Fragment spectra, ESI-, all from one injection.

dict(id="S1", precursor_charge="1-", precursor_mz=143.0714, mz=[41.999,57.034,73.029,80.079,99.045,99.082,99.925,100.023,100.078,115.935,126.056,127.040,143.071], h=[110,143,1000,104,502,103,93,86,127,273,231,132,413], assignment=["","C3H5O-","C3H5O2-","","C5H7O2-","C6H11O-","","","","","","C6H7O3-","C7H11O3- precursor"])
-> Composition C7H11O3-; not identified further. RT 0.4 min. CE 30.

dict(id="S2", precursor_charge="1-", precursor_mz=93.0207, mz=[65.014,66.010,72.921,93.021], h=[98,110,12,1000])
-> Ion C3HN4-, likely [M-H]- of C3H2N4; structure open. RT 0.4 min. CE 30.

dict(id="S3", precursor_charge="1-", precursor_mz=154.0623, mz=[41.014,41.999,58.030,66.010,68.014,69.009,78.959,80.965,82.030,83.014,83.025,83.036,84.009,85.004,94.981,95.976,96.960,97.028,98.025,109.041,110.025,110.036,110.061,111.020,111.031,111.046,112.004,112.015,112.040,112.052,124.017,126.020,127.026,127.051,137.983,154.063], h=[150,840,129,141,321,101,103,132,190,165,199,182,164,120,199,167,173,161,150,164,331,213,237,1000,209,153,220,569,205,387,242,120,331,333,148,163], assignment=["","CNO-","C2H4NO-","","C3H2NO-","C2HN2O-","","","C4H4NO-","C4H3O2-","C3H3N2O-","","C3H2NO2-","C2HN2O2-","","","","C3H3N3O-•","C4H4NO2-","C5H5N2O-","C5H4NO2-","C4H4N3O-","","C4H3N2O2-","","","","C3H2N3O2-","C5H6NO2-","C4H6N3O-","","","","C5H7N2O2-","","C6H8N3O2- precursor"])
-> Composition C6H8N3O2-; not identified further. RT 0.4 min. CE 30.

dict(id="S4", precursor_charge="1-", precursor_mz=109.0156, mz=[41.999,66.010,109.016], h=[128,801,1000], assignment=["CNO-","","C3HN4O- precursor"])
-> Ion C3HN4O-, likely [M-H]- of C3H2N4O; structure open. RT 0.4 min. CE 30.

dict(id="S5", precursor_charge="1-", precursor_mz=115.0401, mz=[41.003,41.999,70.030,71.014,71.050,79.941,85.029,97.030,115.040], h=[121,119,107,1000,125,110,215,235,516], assignment=["C2HO-","","","C3H3O2-","C4H7O-","","C4H5O2-","C5H5O2-","C5H7O3- precursor"])
-> Composition C5H7O3-; not identified further. RT 0.4 min. CE 30.

dict(id="S6", precursor_charge="1-", precursor_mz=111.0200, mz=[41.014,41.999,59.014,61.988,64.007,66.035,67.030,68.014,68.025,69.009,83.014,83.050,84.009,84.020,85.004,111.020], h=[168,537,34,39,26,27,59,91,229,87,28,30,29,34,46,1000], assignment=["","CNO-","","","","","C3H3N2-","C3H2NO-","","C2HN2O-","","","C3H2NO2-","","C2HN2O2-","C4H3N2O2- precursor"])
-> Ion C4H3N2O2-, likely [M-H]- of C4H4N2O2; structure open. RT 0.4 min. CE 30.
Possible structures for C4H4N2O2 [M-H]- (probability): Uracil, O=c1cc[nH]c(=O)[nH]1: 0.11; 5-methylimidazole-2,4-dione, CC1=NC(=O)NC1=O: 0.08; something else: 0.81

dict(id="S7", precursor_charge="1-", precursor_mz=134.0473, mz=[41.998,57.035,65.014,66.010,68.996,75.009,76.970,80.965,87.045,90.924,91.030,92.025,93.021,94.981,106.029,107.024,107.036,108.032,109.942,115.004,134.047], h=[24,13,60,285,11,18,41,41,62,21,14,42,109,129,12,48,62,109,17,16,1000], assignment=["","","C3HN2-","","","","","","","","","C4H2N3-","","","","","C4H3N4-","","","","C5H4N5- precursor"])
-> Composition C5H4N5-; not identified further. RT 0.5 min. CE 30.

dict(id="S8", precursor_charge="1-", precursor_mz=115.0036, mz=[41.998,54.033,71.014,71.050,85.029,97.029,115.004], h=[216,89,1000,238,135,316,249], assignment=["","","C3H3O2-","","","","C4H3O4- precursor"])
-> Composition C4H3O4-; not identified further. RT 0.5 min. CE 30.

dict(id="S9", precursor_charge="1-", precursor_mz=103.0401, mz=[40.019,41.999,57.035,59.014,60.009,61.988,73.029,76.007,103.040], h=[45,116,49,1000,498,365,74,64,199], assignment=["","","C3H5O-","C2H3O2-","","","C3H5O2-","","C4H7O3- precursor"])
-> Composition C4H7O3-; not identified further. RT 0.5 min. CE 30.

dict(id="S10", precursor_charge="1-", precursor_mz=143.0714, mz=[41.999,57.035,73.029,99.045,99.926,100.004,115.935,126.056,127.041,143.071], h=[249,202,1000,462,127,73,272,305,87,380], assignment=["","C3H5O-","C3H5O2-","C5H7O2-","","","","","","C7H11O3- precursor"])
-> Composition C7H11O3-; not identified further. RT 0.5 min. CE 30.

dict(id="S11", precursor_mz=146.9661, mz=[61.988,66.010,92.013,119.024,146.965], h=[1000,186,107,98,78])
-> No confident match or formula. RT 0.5 min. CE 30.

dict(id="S12", precursor_charge="1-", precursor_mz=111.0200, mz=[41.014,41.998,59.014,61.988,66.035,67.030,68.014,68.025,69.009,80.965,83.050,84.009,84.020,85.004,111.020], h=[158,574,25,31,23,83,78,222,76,43,31,30,51,39,1000], assignment=["","CNO-","","","","C3H3N2-","C3H2NO-","","C2HN2O-","","","C3H2NO2-","","C2HN2O2-","C4H3N2O2- precursor"])
-> Ion C4H3N2O2-, likely [M-H]- of C4H4N2O2; structure open. RT 0.5 min. CE 30.
Possible structures for C4H4N2O2 [M-H]- (probability): Uracil, O=c1cc[nH]c(=O)[nH]1: 0.10; 4-hydroxy-1H-pyrimidin-6-one, O=c1cc(O)nc[nH]1: 0.10; something else: 0.80

dict(id="S13", precursor_charge="1-", precursor_mz=115.0401, mz=[41.046,41.998,70.030,71.014,71.050,85.029,97.029,115.040], h=[119,307,170,1000,284,206,231,582], assignment=["","","","C3H3O2-","C4H7O-","C4H5O2-","C5H5O2-","C5H7O3- precursor"])
-> Ion C5H7O3-, likely [M-H]- of C5H8O3; structure open. RT 0.5 min. CE 30.

dict(id="S14", precursor_charge="1-", precursor_mz=134.0472, mz=[51.991,65.015,66.010,80.965,87.045,92.026,93.021,94.981,107.024,107.037,108.032,117.024,134.047], h=[32,58,539,48,56,54,251,100,115,70,207,41,1000], assignment=["","C3HN2-","","","","C4H2N3-","","","","C4H3N4-","","","C5H4N5- precursor"])
-> Composition C5H4N5-; not identified further. RT 0.5 min. CE 30.

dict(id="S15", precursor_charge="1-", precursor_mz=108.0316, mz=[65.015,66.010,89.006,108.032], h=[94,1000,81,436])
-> Ion C3H2N5-, likely [M-H]- of C3H3N5; structure open. RT 0.5 min. CE 30.

dict(id="S16", precursor_charge="1-", precursor_mz=103.0401, mz=[40.019,41.999,57.035,59.014,60.009,61.988,73.029,76.007,103.040], h=[44,73,49,1000,479,315,79,51,216], assignment=["","","C3H5O-","C2H3O2-","","","C3H5O2-","","C4H7O3- precursor"])
-> Composition C4H7O3-; not identified further. RT 0.6 min. CE 30.

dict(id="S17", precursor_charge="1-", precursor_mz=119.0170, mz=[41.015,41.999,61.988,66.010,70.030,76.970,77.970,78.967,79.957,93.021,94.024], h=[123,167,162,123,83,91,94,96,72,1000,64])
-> Unassigned. RT 0.6 min. CE 30.

dict(id="S18", precursor_charge="1-", precursor_mz=109.0156, mz=[41.999,66.010,81.035,109.016], h=[138,827,164,1000], assignment=["CNO-","","","C3HN4O- precursor"])
-> Ion C3HN4O-, likely [M-H]- of C3H2N4O; structure open. RT 0.6 min. CE 30.

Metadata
MS platform: Thermo Orbitrap Exploris 120
Preparation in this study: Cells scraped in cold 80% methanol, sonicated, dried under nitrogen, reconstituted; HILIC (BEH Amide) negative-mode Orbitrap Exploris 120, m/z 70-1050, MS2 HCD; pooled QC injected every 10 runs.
This injection: run type: pooled QC; material: Tumor cells; chromatography: HILIC; ACQUITY UPLC BEH Amide (150 x 2.1 mm, 1.7 μm)
Data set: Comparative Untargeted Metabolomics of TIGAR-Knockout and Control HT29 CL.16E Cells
